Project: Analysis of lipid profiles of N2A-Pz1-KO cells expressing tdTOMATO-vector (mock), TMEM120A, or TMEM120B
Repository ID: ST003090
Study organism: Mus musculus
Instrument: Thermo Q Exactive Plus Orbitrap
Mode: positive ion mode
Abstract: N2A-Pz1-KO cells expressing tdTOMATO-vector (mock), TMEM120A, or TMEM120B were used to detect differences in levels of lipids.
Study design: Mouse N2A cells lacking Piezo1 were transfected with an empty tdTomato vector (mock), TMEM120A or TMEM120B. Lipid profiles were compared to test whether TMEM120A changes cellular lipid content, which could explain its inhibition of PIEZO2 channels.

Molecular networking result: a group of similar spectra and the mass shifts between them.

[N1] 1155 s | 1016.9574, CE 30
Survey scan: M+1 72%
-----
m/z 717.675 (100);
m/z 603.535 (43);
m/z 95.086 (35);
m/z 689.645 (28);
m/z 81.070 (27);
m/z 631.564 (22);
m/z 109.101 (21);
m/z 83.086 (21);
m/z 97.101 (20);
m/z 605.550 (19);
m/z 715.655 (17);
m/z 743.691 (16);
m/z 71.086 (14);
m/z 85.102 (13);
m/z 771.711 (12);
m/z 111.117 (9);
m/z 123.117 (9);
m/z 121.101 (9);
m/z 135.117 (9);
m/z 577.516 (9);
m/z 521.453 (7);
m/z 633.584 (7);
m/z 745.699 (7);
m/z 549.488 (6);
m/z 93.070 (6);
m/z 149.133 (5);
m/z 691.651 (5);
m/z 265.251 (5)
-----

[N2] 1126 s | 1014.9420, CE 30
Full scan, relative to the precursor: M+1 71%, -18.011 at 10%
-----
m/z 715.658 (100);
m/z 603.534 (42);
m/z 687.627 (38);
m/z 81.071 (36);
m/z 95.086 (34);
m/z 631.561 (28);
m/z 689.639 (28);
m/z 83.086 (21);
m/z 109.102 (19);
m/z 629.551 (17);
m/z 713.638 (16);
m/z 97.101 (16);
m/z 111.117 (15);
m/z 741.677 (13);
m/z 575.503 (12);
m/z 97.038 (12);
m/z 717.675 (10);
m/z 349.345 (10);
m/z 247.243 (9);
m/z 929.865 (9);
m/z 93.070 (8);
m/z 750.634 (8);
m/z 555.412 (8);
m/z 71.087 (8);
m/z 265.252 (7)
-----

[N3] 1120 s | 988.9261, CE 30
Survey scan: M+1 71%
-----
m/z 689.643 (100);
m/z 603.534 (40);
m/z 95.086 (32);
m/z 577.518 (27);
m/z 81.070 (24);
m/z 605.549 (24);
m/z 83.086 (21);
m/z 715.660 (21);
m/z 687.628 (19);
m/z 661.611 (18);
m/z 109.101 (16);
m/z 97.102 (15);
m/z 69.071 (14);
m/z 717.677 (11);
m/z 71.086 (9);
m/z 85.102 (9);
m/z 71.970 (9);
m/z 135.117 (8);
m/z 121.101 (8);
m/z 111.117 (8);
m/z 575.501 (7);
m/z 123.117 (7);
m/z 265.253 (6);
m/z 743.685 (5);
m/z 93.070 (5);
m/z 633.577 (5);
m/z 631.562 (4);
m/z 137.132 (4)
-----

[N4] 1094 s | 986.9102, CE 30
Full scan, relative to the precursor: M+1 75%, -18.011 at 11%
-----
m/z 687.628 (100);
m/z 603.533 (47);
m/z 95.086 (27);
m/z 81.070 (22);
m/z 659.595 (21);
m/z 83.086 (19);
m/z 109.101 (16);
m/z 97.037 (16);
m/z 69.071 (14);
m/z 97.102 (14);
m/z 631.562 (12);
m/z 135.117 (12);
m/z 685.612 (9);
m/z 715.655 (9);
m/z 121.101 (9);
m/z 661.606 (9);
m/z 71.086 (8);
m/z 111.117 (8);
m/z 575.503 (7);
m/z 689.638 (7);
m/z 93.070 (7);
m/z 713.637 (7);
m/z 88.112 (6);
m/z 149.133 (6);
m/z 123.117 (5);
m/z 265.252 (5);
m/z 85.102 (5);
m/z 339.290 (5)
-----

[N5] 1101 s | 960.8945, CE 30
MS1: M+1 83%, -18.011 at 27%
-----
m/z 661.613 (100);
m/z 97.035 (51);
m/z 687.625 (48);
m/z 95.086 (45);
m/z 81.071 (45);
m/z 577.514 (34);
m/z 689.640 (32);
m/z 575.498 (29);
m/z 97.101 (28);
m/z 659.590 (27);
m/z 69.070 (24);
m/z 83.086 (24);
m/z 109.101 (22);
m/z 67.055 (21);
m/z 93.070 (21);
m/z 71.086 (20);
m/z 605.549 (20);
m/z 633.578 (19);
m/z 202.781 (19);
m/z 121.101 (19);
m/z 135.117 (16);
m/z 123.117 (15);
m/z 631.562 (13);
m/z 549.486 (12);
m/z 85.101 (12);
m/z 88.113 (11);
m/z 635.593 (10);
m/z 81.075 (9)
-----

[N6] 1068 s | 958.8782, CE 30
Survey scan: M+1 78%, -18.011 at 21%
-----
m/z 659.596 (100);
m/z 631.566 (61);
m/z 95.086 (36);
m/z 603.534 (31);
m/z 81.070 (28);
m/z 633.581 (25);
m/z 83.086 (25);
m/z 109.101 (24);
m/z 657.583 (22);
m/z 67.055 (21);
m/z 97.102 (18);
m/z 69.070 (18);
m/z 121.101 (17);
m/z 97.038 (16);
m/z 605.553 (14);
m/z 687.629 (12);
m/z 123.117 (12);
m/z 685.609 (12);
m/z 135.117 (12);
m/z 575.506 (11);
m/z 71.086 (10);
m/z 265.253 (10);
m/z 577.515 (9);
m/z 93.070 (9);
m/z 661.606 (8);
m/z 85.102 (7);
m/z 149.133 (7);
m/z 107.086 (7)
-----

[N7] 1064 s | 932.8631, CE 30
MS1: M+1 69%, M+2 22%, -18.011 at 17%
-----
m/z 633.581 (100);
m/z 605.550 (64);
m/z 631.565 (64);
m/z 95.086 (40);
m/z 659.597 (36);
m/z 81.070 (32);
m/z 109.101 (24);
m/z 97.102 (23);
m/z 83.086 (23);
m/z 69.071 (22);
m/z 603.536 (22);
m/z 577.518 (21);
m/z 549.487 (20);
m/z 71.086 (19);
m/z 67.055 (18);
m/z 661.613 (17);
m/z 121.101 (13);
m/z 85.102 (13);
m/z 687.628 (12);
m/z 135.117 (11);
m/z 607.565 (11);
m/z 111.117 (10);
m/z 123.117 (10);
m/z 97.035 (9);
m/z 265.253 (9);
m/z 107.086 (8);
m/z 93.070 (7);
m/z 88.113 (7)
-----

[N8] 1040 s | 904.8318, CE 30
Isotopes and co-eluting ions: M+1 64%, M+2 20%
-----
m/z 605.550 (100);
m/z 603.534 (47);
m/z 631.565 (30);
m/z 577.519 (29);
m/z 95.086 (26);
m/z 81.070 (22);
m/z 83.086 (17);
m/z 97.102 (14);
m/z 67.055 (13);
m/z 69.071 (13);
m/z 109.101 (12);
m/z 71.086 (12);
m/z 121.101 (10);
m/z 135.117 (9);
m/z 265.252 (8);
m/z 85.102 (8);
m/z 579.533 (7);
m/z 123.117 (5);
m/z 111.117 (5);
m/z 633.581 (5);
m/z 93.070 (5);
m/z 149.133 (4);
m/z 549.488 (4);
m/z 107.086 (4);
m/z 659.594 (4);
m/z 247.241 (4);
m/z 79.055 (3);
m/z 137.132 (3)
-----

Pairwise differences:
N4 - N6: 28.032 (+C2H4)
N1 - N4: 30.047 (+C2H6)
N2 - N4: 28.032 (+C2H4)
N4 - N5: 26.016 (+C2H2)
N6 - N7: 26.015 (+C2H2)
N3 - N6: 30.048 (+C2H6)
N7 - N8: 28.031 (+C2H4)

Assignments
N4: Assigned ions: 109.101 C8H13+, 95.086 C7H11+, 83.086 C6H11+, 81.070 C6H9+. [M+NH4]+ of TG 60:3, C63H116O6 (rule-based lipid annotation). Sum composition; the individual chains are not resolved.
N6: [M+NH4]+ of TG 58:3, C61H112O6 (rule-based lipid annotation).
N1: Level 3: TG 62:2 | C65H122O6 | [M+NH4]+.
N2: Level 3: TG 62:3 | C65H120O6 | [M+NH4]+.
N5: Likely formula C61H114O6 ([M+NH4]+, ion C61H118NO6+). Class: Glycerolipids.
N7: Lipid: TG 56:2 (C59H110O6, [M+NH4]+).
N3: Fragment formulas: 603.534 C39H71O4+, 95.086 C7H11+. Level 3: TG 60:2 | C63H118O6 | [M+NH4]+.
N8: triacylglycerol; TG 54:2; C57H106O6; [M+NH4]+.
